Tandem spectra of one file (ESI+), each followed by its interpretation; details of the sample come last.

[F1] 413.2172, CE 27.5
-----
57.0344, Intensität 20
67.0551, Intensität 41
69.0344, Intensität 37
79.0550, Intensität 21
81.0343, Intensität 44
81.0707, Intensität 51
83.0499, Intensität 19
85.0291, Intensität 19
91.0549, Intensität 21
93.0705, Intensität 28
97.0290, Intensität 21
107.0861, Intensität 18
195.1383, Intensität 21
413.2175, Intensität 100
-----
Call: The ion is C21H33O8+. Confidence 0.96.
Assigned peaks: 57.0344 = C3H5O+ | 67.0551 = C5H7+ | 69.0344 = C4H5O+ | 79.0550 = C6H7+ | 81.0343 = C5H5O+ | 81.0707 = C6H9+ | 83.0499 = C5H7O+ | 85.0291 = C4H5O2+ | 91.0549 = C7H7+ | 93.0705 = C7H9+ | 97.0290 = C5H5O2+ | 107.0861 = C8H11+ | 195.1383 = C12H19O2+ | 413.2175 = precursor

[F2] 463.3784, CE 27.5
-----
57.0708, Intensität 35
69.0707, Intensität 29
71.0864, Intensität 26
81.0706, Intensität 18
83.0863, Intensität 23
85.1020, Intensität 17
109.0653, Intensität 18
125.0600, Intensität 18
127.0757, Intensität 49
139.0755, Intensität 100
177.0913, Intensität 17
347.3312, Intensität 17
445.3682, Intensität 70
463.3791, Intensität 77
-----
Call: The ion is C29H51O4+. Confidence 0.98.
Assigned peaks: 57.0708 = C4H9+ | 69.0707 = C5H9+ | 71.0864 = C5H11+ | 81.0706 = C6H9+ | 83.0863 = C6H11+ | 85.1020 = C6H13+ | 109.0653 = C7H9O+ | 125.0600 = C7H9O2+ | 127.0757 = C7H11O2+ | 139.0755 = C8H11O2+ | 177.0913 = C11H13O2+ | 347.3312 = C24H43O+ | 445.3682 = C29H49O3+ | 463.3791 = precursor

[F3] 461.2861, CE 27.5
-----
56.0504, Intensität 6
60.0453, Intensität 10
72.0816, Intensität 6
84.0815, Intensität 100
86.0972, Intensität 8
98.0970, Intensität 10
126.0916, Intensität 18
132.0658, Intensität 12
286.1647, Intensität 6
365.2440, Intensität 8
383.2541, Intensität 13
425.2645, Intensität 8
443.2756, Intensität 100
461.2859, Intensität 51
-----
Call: Ion C22H41N2O8+, likely [M+H]+ of C22H40N2O8; structure open. Confidence 0.94.
Assigned peaks: 56.0504 = C3H6N+ | 60.0453 = C2H6NO+ | 72.0816 = C4H10N+ | 84.0815 = C5H10N+ | 86.0972 = C5H12N+ | 98.0970 = C6H12N+ | 126.0916 = C7H12NO+ | 132.0658 = C5H10NO3+ | 365.2440 = C20H33N2O4+ | 383.2541 = C20H35N2O5+ | 443.2756 = C22H39N2O7+ | 461.2859 = precursor

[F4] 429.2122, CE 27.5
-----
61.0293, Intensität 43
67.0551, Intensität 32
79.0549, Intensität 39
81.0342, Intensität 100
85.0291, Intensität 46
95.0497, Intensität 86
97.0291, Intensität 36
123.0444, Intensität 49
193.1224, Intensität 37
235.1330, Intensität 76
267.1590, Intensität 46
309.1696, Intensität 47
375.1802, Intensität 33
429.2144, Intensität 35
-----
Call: The ion is C21H33O9+. Confidence 0.96.
Assigned peaks: 61.0293 = C2H5O2+ | 67.0551 = C5H7+ | 79.0549 = C6H7+ | 81.0342 = C5H5O+ | 85.0291 = C4H5O2+ | 95.0497 = C6H7O+ | 97.0291 = C5H5O2+ | 123.0444 = C7H7O2+ | 193.1224 = C12H17O2+ | 235.1330 = C14H19O3+ | 267.1590 = C15H23O4+ | 375.1802 = C21H27O6+ | 429.2144 = precursor

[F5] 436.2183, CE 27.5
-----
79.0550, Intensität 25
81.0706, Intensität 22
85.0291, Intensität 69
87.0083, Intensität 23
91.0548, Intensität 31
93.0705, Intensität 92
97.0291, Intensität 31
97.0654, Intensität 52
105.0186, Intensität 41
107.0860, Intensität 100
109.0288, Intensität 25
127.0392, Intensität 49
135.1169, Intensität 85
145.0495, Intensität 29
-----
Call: Ion C19H34NO10+, likely [M+NH4]+ of C19H30O10; structure open. Confidence 0.97.
Structure candidates for C19H30O10 [M+NH4]+, most likely first: CC(C)C1=CC(OC2OC(COC(=O)CC(=O)O)C(O)C(O)C2O)C(C)(O)CC1 (0.11) | CC(C)C1=C(OC2OC(COC(=O)CC(=O)O)C(O)C(O)C2O)CC(C)(O)CC1 (0.04) | other (0.85)
Assigned peaks: 79.0550 = C6H7+ | 81.0706 = C6H9+ | 85.0291 = C4H5O2+ | 87.0083 = C3H3O3+ | 91.0548 = C7H7+ | 93.0705 = C7H9+ | 97.0291 = C5H5O2+ | 97.0654 = C6H9O+ | 105.0186 = C3H5O4+ | 107.0860 = C8H11+ | 109.0288 = C6H5O2+ | 127.0392 = C6H7O3+ | 135.1169 = C10H15+ | 145.0495 = C6H9O4+

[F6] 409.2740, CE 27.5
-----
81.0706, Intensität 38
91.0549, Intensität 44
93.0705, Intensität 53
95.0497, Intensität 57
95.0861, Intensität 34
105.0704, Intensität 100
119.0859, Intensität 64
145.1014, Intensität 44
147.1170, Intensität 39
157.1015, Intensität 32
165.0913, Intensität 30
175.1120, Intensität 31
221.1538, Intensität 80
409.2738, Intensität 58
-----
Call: The ion is C27H37O3+. Confidence 0.99.
Assigned peaks: 81.0706 = C6H9+ | 91.0549 = C7H7+ | 93.0705 = C7H9+ | 95.0497 = C6H7O+ | 95.0861 = C7H11+ | 105.0704 = C8H9+ | 119.0859 = C9H11+ | 145.1014 = C11H13+ | 147.1170 = C11H15+ | 157.1015 = C12H13+ | 165.0913 = C10H13O2+ | 175.1120 = C12H15O+ | 221.1538 = C14H21O2+ | 409.2738 = precursor

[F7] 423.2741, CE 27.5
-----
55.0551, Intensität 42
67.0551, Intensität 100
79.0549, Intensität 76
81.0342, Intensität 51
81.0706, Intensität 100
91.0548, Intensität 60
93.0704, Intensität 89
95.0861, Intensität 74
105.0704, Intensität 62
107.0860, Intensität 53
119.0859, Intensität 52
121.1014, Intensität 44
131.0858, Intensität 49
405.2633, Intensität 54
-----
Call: The ion is C24H39O6+. Confidence 0.99.
Assigned peaks: 55.0551 = C4H7+ | 67.0551 = C5H7+ | 79.0549 = C6H7+ | 81.0342 = C5H5O+ | 81.0706 = C6H9+ | 91.0548 = C7H7+ | 93.0704 = C7H9+ | 95.0861 = C7H11+ | 105.0704 = C8H9+ | 107.0860 = C8H11+ | 119.0859 = C9H11+ | 121.1014 = C9H13+ | 131.0858 = C10H11+

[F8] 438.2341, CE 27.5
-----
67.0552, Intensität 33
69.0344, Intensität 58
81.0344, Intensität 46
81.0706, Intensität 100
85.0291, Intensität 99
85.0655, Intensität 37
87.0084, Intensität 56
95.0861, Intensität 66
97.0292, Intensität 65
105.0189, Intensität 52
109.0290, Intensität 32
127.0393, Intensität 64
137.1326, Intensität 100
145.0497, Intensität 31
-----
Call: The ion is C19H36NO10+. Confidence 1.00.
Assigned peaks: 67.0552 = C5H7+ | 69.0344 = C4H5O+ | 81.0344 = C5H5O+ | 81.0706 = C6H9+ | 85.0291 = C4H5O2+ | 85.0655 = C5H9O+ | 87.0084 = C3H3O3+ | 95.0861 = C7H11+ | 97.0292 = C5H5O2+ | 105.0189 = C3H5O4+ | 109.0290 = C6H5O2+ | 127.0393 = C6H7O3+ | 137.1326 = C10H17+ | 145.0497 = C6H9O4+

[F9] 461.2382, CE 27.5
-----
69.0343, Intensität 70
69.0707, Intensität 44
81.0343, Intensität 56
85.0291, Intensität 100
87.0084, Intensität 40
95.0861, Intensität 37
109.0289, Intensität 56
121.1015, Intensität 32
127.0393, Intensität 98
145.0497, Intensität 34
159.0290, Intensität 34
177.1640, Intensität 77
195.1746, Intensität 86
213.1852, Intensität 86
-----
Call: The ion is C22H37O10+. Confidence 0.99.
Assigned peaks: 69.0343 = C4H5O+ | 69.0707 = C5H9+ | 81.0343 = C5H5O+ | 85.0291 = C4H5O2+ | 87.0084 = C3H3O3+ | 95.0861 = C7H11+ | 109.0289 = C6H5O2+ | 121.1015 = C9H13+ | 127.0393 = C6H7O3+ | 145.0497 = C6H9O4+ | 159.0290 = C6H7O5+ | 177.1640 = C13H21+ | 195.1746 = C13H23O+ | 213.1852 = C13H25O2+

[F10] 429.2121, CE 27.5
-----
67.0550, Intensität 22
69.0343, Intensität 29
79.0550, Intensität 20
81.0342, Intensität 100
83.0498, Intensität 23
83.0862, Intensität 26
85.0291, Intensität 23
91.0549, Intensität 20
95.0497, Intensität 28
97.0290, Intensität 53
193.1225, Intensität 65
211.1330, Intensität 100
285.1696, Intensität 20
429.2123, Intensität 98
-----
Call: The ion is C21H33O9+. Confidence 0.99.
Assigned peaks: 67.0550 = C5H7+ | 69.0343 = C4H5O+ | 79.0550 = C6H7+ | 81.0342 = C5H5O+ | 83.0498 = C5H7O+ | 83.0862 = C6H11+ | 85.0291 = C4H5O2+ | 91.0549 = C7H7+ | 95.0497 = C6H7O+ | 97.0290 = C5H5O2+ | 193.1225 = C12H17O2+ | 211.1330 = C12H19O3+ | 285.1696 = C15H25O5+ | 429.2123 = precursor

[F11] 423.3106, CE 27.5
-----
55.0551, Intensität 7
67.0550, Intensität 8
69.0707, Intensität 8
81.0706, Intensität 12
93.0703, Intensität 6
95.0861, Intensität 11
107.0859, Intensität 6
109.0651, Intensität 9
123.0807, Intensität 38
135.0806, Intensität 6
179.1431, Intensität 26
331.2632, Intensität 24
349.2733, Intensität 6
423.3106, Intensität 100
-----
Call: Ion C25H43O5+, likely [M+H]+ of C25H42O5; structure open. Confidence 0.82.
Structure candidates for C25H42O5 [M+H]+, most likely first: CCCCCc1oc(C=CCCCCCCCCC(=O)OCC(O)CO)c(C)c1C (in silico) (0.16) | other (0.84)
Assigned peaks: 55.0551 = C4H7+ | 67.0550 = C5H7+ | 69.0707 = C5H9+ | 81.0706 = C6H9+ | 93.0703 = C7H9+ | 95.0861 = C7H11+ | 107.0859 = C8H11+ | 109.0651 = C7H9O+ | 123.0807 = C8H11O+ | 135.0806 = C9H11O+ | 179.1431 = C12H19O+ | 331.2632 = C22H35O2+ | 423.3106 = precursor

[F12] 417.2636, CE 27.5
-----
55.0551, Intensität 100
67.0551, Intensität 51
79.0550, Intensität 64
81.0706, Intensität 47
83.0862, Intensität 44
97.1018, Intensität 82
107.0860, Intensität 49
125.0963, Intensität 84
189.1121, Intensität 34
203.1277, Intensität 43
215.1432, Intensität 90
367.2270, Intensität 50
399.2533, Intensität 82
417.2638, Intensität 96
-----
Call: The ion is C25H37O5+. Confidence 0.99.
Assigned peaks: 55.0551 = C4H7+ | 67.0551 = C5H7+ | 79.0550 = C6H7+ | 81.0706 = C6H9+ | 83.0862 = C6H11+ | 97.1018 = C7H13+ | 107.0860 = C8H11+ | 125.0963 = C8H13O+ | 189.1121 = C9H17O4+ | 203.1277 = C10H19O4+ | 215.1432 = C15H19O+ | 367.2270 = C24H31O3+ | 399.2533 = C25H35O4+ | 417.2638 = precursor

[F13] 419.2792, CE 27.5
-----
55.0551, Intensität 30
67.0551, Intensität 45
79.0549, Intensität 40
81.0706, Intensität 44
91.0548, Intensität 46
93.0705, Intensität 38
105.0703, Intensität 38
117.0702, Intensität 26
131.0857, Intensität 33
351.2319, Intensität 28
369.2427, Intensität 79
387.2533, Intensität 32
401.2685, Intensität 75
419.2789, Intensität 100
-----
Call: The ion is C25H39O5+. Confidence 0.98.
Assigned peaks: 55.0551 = C4H7+ | 67.0551 = C5H7+ | 79.0549 = C6H7+ | 81.0706 = C6H9+ | 91.0548 = C7H7+ | 93.0705 = C7H9+ | 105.0703 = C8H9+ | 117.0702 = C9H9+ | 131.0857 = C10H11+ | 351.2319 = C24H31O2+ | 369.2427 = C24H33O3+ | 387.2533 = C24H35O4+ | 419.2789 = precursor

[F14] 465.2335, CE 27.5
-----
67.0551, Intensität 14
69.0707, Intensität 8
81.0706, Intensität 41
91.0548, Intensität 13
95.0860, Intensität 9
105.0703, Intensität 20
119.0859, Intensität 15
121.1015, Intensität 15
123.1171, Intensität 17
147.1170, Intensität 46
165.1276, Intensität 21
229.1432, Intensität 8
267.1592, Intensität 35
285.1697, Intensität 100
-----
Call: Ion C21H37O11+, likely [M+H]+ of C21H36O11; structure open. Confidence 0.90.
Assigned peaks: 67.0551 = C5H7+ | 69.0707 = C5H9+ | 81.0706 = C6H9+ | 91.0548 = C7H7+ | 95.0860 = C7H11+ | 105.0703 = C8H9+ | 119.0859 = C9H11+ | 121.1015 = C9H13+ | 123.1171 = C9H15+ | 147.1170 = C11H15+ | 165.1276 = C11H17O+ | 229.1432 = C12H21O4+ | 267.1592 = C15H23O4+ | 285.1697 = C15H25O5+

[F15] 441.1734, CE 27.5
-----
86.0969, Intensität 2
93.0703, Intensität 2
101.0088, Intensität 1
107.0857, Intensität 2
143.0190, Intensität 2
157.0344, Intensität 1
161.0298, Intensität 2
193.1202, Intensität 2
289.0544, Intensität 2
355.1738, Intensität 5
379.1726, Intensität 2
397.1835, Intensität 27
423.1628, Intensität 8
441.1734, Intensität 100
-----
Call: Ion C19H30NaO10+, likely [M+Na]+ of C19H30O10; structure open. Confidence 0.95.
Structure candidates for C19H30O10 [M+Na]+, most likely first: CC(C)C1=CC(OC2OC(COC(=O)CC(=O)O)C(O)C(O)C2O)C(C)(O)CC1 (0.12) | C=CC(C)(O)CCC=C(C)COC1OC(COC(=O)CC(=O)O)C(O)C(O)C1O (in silico) (0.08) | other (0.80)
Assigned peaks: 93.0703 = C7H9+ | 107.0857 = C8H11+ | 143.0190 = C2H7O7+ | 157.0344 = C3H9O7+ | 193.1202 = C10H18NaO2+ | 289.0544 = C9H14NaO9+ | 355.1738 = C16H28NaO7+ | 397.1835 = C18H30NaO8+ | 423.1628 = C19H28NaO9+ | 441.1734 = precursor

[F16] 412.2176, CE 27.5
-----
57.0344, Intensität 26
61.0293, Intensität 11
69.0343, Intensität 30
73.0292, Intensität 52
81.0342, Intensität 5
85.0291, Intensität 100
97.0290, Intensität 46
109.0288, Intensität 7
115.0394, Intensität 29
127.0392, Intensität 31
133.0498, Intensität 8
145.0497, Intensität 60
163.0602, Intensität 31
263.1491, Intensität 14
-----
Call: [M+NH4]+ of C17H30O10: 3-Hexenylvicianoside, CCC=CCCOC1OC(COC2OCC(O)C(O)C2O)C(O)C(O)C1O, or an isomer much like it. Class: Fatty Acyls. Confidence 0.94.
Structure candidates for C17H30O10 [M+NH4]+, most likely first: 3-Hexenylvicianoside, CCC=CCCOC1OC(COC2OCC(O)C(O)C2O)C(O)C(O)C1O (0.20) | other (0.80)
Assigned peaks: 57.0344 = C3H5O+ | 61.0293 = C2H5O2+ | 69.0343 = C4H5O+ | 73.0292 = C3H5O2+ | 81.0342 = C5H5O+ | 85.0291 = C4H5O2+ | 97.0290 = C5H5O2+ | 109.0288 = C6H5O2+ | 115.0394 = C5H7O3+ | 127.0392 = C6H7O3+ | 133.0498 = C5H9O4+ | 145.0497 = C6H9O4+ | 163.0602 = C6H11O5+ | 263.1491 = C12H23O6+

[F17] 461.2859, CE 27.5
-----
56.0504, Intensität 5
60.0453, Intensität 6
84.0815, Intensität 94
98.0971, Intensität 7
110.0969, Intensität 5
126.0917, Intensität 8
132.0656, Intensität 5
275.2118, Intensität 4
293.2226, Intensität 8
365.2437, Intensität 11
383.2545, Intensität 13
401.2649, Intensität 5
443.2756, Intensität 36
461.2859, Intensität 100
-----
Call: Ion C22H41N2O8+, likely [M+H]+ of C22H40N2O8; structure open. Confidence 0.97.
Assigned peaks: 56.0504 = C3H6N+ | 60.0453 = C2H6NO+ | 84.0815 = C5H10N+ | 98.0971 = C6H12N+ | 110.0969 = C7H12N+ | 126.0917 = C7H12NO+ | 132.0656 = C5H10NO3+ | 293.2226 = C17H29N2O2+ | 365.2437 = C20H33N2O4+ | 383.2545 = C20H35N2O5+ | 401.2649 = C20H37N2O6+ | 443.2756 = C22H39N2O7+ | 461.2859 = precursor

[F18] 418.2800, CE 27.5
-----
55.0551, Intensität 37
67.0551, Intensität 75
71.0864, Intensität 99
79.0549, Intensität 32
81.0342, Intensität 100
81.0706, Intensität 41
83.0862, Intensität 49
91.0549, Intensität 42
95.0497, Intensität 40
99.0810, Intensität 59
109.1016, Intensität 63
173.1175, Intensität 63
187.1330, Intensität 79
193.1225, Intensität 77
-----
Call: The ion is C21H40NO7+. Confidence 0.99.
Assigned peaks: 55.0551 = C4H7+ | 67.0551 = C5H7+ | 71.0864 = C5H11+ | 79.0549 = C6H7+ | 81.0342 = C5H5O+ | 81.0706 = C6H9+ | 83.0862 = C6H11+ | 91.0549 = C7H7+ | 95.0497 = C6H7O+ | 99.0810 = C6H11O+ | 109.1016 = C8H13+ | 173.1175 = C9H17O3+ | 187.1330 = C10H19O3+ | 193.1225 = C12H17O2+

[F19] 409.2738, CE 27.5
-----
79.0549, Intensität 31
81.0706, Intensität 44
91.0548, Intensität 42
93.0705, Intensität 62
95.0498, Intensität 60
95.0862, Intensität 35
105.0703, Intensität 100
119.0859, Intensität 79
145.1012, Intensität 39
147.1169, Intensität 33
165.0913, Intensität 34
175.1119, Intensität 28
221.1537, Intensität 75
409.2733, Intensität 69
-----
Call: The ion is C27H37O3+. Confidence 0.99.
Assigned peaks: 79.0549 = C6H7+ | 81.0706 = C6H9+ | 91.0548 = C7H7+ | 93.0705 = C7H9+ | 95.0498 = C6H7O+ | 95.0862 = C7H11+ | 105.0703 = C8H9+ | 119.0859 = C9H11+ | 145.1012 = C11H13+ | 147.1169 = C11H15+ | 165.0913 = C10H13O2+ | 175.1119 = C12H15O+ | 221.1537 = C14H21O2+ | 409.2733 = precursor

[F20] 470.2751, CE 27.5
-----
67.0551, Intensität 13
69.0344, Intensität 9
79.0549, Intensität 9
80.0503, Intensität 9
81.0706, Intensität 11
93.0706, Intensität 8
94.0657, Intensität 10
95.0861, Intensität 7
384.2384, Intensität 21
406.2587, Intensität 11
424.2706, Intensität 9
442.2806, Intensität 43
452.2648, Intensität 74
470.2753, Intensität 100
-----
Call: The ion is C24H40NO8+. Confidence 0.93.
Assigned peaks: 67.0551 = C5H7+ | 69.0344 = C4H5O+ | 79.0549 = C6H7+ | 80.0503 = C5H6N+ | 81.0706 = C6H9+ | 93.0706 = C7H9+ | 94.0657 = C6H8N+ | 95.0861 = C7H11+ | 384.2384 = C20H34NO6+ | 424.2706 = C23H38NO6+ | 442.2806 = C23H40NO7+ | 452.2648 = C24H38NO7+ | 470.2753 = precursor

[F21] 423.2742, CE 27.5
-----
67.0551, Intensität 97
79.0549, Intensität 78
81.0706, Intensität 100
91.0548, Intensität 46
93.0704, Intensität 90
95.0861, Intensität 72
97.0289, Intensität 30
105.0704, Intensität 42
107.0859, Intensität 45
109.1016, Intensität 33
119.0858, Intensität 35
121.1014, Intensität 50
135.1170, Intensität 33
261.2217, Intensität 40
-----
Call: The ion is C24H39O6+. Confidence 0.99.
Assigned peaks: 67.0551 = C5H7+ | 79.0549 = C6H7+ | 81.0706 = C6H9+ | 91.0548 = C7H7+ | 93.0704 = C7H9+ | 95.0861 = C7H11+ | 97.0289 = C5H5O2+ | 105.0704 = C8H9+ | 107.0859 = C8H11+ | 109.1016 = C8H13+ | 119.0858 = C9H11+ | 121.1014 = C9H13+ | 135.1170 = C10H15+ | 261.2217 = C18H29O+

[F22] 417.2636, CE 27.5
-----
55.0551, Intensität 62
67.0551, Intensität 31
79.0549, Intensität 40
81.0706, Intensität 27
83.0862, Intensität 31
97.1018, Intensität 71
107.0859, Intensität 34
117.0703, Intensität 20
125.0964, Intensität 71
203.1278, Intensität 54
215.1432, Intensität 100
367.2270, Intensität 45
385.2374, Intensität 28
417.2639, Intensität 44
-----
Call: The ion is C25H37O5+. Confidence 0.99.
Assigned peaks: 55.0551 = C4H7+ | 67.0551 = C5H7+ | 79.0549 = C6H7+ | 81.0706 = C6H9+ | 83.0862 = C6H11+ | 97.1018 = C7H13+ | 107.0859 = C8H11+ | 117.0703 = C9H9+ | 125.0964 = C8H13O+ | 203.1278 = C10H19O4+ | 215.1432 = C15H19O+ | 367.2270 = C24H31O3+ | 385.2374 = C24H33O4+ | 417.2639 = precursor

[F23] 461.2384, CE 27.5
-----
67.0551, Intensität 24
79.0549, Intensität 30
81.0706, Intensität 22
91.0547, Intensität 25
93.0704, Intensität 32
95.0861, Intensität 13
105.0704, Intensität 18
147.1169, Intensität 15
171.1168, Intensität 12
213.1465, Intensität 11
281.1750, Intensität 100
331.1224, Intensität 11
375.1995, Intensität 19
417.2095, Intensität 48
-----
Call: Ion C22H37O10+, likely [M+H]+ of C22H36O10; structure open. Confidence 0.90.
Assigned peaks: 67.0551 = C5H7+ | 79.0549 = C6H7+ | 81.0706 = C6H9+ | 91.0547 = C7H7+ | 93.0704 = C7H9+ | 95.0861 = C7H11+ | 105.0704 = C8H9+ | 147.1169 = C11H15+ | 171.1168 = C13H15+ | 281.1750 = C16H25O4+

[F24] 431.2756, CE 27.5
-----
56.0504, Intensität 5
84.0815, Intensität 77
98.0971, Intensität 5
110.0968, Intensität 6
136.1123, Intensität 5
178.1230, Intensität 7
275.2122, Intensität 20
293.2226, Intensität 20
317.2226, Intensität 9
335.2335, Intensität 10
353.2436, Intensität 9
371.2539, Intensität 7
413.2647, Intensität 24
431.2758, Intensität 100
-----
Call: Ion C21H39N2O7+, likely [M+H]+ of C21H38N2O7; structure open. Confidence 0.96.
Assigned peaks: 56.0504 = C3H6N+ | 84.0815 = C5H10N+ | 98.0971 = C6H12N+ | 110.0968 = C7H12N+ | 136.1123 = C9H14N+ | 178.1230 = C11H16NO+ | 293.2226 = C17H29N2O2+ | 317.2226 = C19H29N2O2+ | 335.2335 = C19H31N2O3+ | 353.2436 = C19H33N2O4+ | 413.2647 = C21H37N2O6+ | 431.2758 = precursor

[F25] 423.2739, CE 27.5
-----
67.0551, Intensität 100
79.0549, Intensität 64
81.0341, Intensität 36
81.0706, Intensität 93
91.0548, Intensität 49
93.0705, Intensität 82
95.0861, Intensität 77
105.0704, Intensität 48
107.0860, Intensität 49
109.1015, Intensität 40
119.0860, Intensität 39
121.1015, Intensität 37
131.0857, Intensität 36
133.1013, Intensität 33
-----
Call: The ion is C24H39O6+. Confidence 0.99.
Assigned peaks: 67.0551 = C5H7+ | 79.0549 = C6H7+ | 81.0341 = C5H5O+ | 81.0706 = C6H9+ | 91.0548 = C7H7+ | 93.0705 = C7H9+ | 95.0861 = C7H11+ | 105.0704 = C8H9+ | 107.0860 = C8H11+ | 109.1015 = C8H13+ | 119.0860 = C9H11+ | 121.1015 = C9H13+ | 131.0857 = C10H11+ | 133.1013 = C10H13+

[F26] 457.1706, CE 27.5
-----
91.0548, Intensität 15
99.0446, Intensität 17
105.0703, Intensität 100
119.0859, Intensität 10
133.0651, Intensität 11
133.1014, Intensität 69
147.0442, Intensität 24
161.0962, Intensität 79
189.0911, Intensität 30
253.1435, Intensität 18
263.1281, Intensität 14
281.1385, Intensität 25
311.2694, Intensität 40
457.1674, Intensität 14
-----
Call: The ion is C21H29O11+. Confidence 0.96.
Assigned peaks: 91.0548 = C7H7+ | 99.0446 = C5H7O2+ | 105.0703 = C8H9+ | 119.0859 = C9H11+ | 133.0651 = C9H9O+ | 133.1014 = C10H13+ | 147.0442 = C9H7O2+ | 161.0962 = C11H13O+ | 189.0911 = C12H13O2+ | 253.1435 = C14H21O4+ | 263.1281 = C15H19O4+ | 281.1385 = C15H21O5+ | 457.1674 = precursor

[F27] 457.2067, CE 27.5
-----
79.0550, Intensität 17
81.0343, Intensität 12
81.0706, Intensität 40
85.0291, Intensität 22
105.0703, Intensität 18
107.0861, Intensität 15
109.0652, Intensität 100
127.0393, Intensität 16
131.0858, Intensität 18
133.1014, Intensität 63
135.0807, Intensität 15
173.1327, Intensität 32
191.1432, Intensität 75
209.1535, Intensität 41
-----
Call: The ion is C22H33O10+. Confidence 0.99.
Assigned peaks: 79.0550 = C6H7+ | 81.0343 = C5H5O+ | 81.0706 = C6H9+ | 85.0291 = C4H5O2+ | 105.0703 = C8H9+ | 107.0861 = C8H11+ | 109.0652 = C7H9O+ | 127.0393 = C6H7O3+ | 131.0858 = C10H11+ | 133.1014 = C10H13+ | 135.0807 = C9H11O+ | 173.1327 = C13H17+ | 191.1432 = C13H19O+ | 209.1535 = C13H21O2+

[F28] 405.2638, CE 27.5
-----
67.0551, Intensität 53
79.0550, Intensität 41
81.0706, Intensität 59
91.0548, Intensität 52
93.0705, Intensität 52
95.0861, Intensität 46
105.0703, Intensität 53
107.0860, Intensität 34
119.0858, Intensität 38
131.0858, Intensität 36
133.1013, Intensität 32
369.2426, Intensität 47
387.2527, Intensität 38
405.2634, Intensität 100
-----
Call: The ion is C24H37O5+. Confidence 0.99.
Assigned peaks: 67.0551 = C5H7+ | 79.0550 = C6H7+ | 81.0706 = C6H9+ | 91.0548 = C7H7+ | 93.0705 = C7H9+ | 95.0861 = C7H11+ | 105.0703 = C8H9+ | 107.0860 = C8H11+ | 119.0858 = C9H11+ | 131.0858 = C10H11+ | 133.1013 = C10H13+ | 369.2426 = C24H33O3+ | 405.2634 = precursor

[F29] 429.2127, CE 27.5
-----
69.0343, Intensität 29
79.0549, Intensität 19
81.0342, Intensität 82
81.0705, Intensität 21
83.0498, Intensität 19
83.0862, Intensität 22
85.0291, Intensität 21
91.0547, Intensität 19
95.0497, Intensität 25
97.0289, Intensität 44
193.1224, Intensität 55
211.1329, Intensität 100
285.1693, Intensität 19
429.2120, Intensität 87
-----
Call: The ion is C21H33O9+. Confidence 0.99.
Assigned peaks: 69.0343 = C4H5O+ | 79.0549 = C6H7+ | 81.0342 = C5H5O+ | 81.0705 = C6H9+ | 83.0498 = C5H7O+ | 83.0862 = C6H11+ | 85.0291 = C4H5O2+ | 91.0547 = C7H7+ | 95.0497 = C6H7O+ | 97.0289 = C5H5O2+ | 193.1224 = C12H17O2+ | 211.1329 = C12H19O3+ | 429.2120 = precursor

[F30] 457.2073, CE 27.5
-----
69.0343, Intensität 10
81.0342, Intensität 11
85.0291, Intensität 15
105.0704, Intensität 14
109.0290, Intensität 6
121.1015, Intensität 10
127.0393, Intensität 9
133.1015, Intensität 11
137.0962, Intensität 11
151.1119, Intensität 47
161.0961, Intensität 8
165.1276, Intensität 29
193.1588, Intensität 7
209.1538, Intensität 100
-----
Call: Ion C22H33O10+, likely [M+H]+ of C22H32O10; structure open. Class: Fatty Acyls. Confidence 0.93.
Structure candidates for C22H32O10 [M+H]+, most likely first: CC1=CC(=O)CC(C)(C)C1C=CC(C)OC1OC(COC(=O)CC(=O)O)C(O)C(O)C1O (in silico) (0.15) | other (0.85)
Assigned peaks: 69.0343 = C4H5O+ | 81.0342 = C5H5O+ | 85.0291 = C4H5O2+ | 105.0704 = C8H9+ | 109.0290 = C6H5O2+ | 121.1015 = C9H13+ | 127.0393 = C6H7O3+ | 133.1015 = C10H13+ | 137.0962 = C9H13O+ | 151.1119 = C10H15O+ | 161.0961 = C11H13O+ | 165.1276 = C11H17O+ | 193.1588 = C13H21O+ | 209.1538 = C13H21O2+

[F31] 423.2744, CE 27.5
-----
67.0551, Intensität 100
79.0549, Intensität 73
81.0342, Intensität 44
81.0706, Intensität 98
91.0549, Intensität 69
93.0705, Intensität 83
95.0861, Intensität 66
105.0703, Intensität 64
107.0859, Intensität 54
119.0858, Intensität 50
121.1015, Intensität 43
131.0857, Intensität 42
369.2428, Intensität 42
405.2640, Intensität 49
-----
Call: The ion is C24H39O6+. Confidence 0.99.
Assigned peaks: 67.0551 = C5H7+ | 79.0549 = C6H7+ | 81.0342 = C5H5O+ | 81.0706 = C6H9+ | 91.0549 = C7H7+ | 93.0705 = C7H9+ | 95.0861 = C7H11+ | 105.0703 = C8H9+ | 107.0859 = C8H11+ | 119.0858 = C9H11+ | 121.1015 = C9H13+ | 131.0857 = C10H11+ | 369.2428 = C24H33O3+ | 405.2640 = C24H37O5+

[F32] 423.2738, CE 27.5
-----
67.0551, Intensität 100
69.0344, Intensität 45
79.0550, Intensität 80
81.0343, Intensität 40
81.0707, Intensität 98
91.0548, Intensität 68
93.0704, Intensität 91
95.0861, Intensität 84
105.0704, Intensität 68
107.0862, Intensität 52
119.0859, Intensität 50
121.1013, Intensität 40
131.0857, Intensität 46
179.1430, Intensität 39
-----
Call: The ion is C24H39O6+. Confidence 0.99.
Assigned peaks: 67.0551 = C5H7+ | 69.0344 = C4H5O+ | 79.0550 = C6H7+ | 81.0343 = C5H5O+ | 81.0707 = C6H9+ | 91.0548 = C7H7+ | 93.0704 = C7H9+ | 95.0861 = C7H11+ | 105.0704 = C8H9+ | 107.0862 = C8H11+ | 119.0859 = C9H11+ | 121.1013 = C9H13+ | 131.0857 = C10H11+ | 179.1430 = C12H19O+

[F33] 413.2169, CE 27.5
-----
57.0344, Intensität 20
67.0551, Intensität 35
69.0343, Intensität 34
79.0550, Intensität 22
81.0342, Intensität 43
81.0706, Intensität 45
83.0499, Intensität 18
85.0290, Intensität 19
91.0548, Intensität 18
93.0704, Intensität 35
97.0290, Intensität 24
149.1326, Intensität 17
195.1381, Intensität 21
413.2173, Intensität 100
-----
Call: The ion is C21H33O8+. Confidence 0.96.
Assigned peaks: 57.0344 = C3H5O+ | 67.0551 = C5H7+ | 69.0343 = C4H5O+ | 79.0550 = C6H7+ | 81.0342 = C5H5O+ | 81.0706 = C6H9+ | 83.0499 = C5H7O+ | 85.0290 = C4H5O2+ | 91.0548 = C7H7+ | 93.0704 = C7H9+ | 97.0290 = C5H5O2+ | 149.1326 = C11H17+ | 195.1381 = C12H19O2+ | 413.2173 = precursor

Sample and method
Source given for the study: Broussonetia papyrifera
Mass spectrometer: Q Exactive
Title: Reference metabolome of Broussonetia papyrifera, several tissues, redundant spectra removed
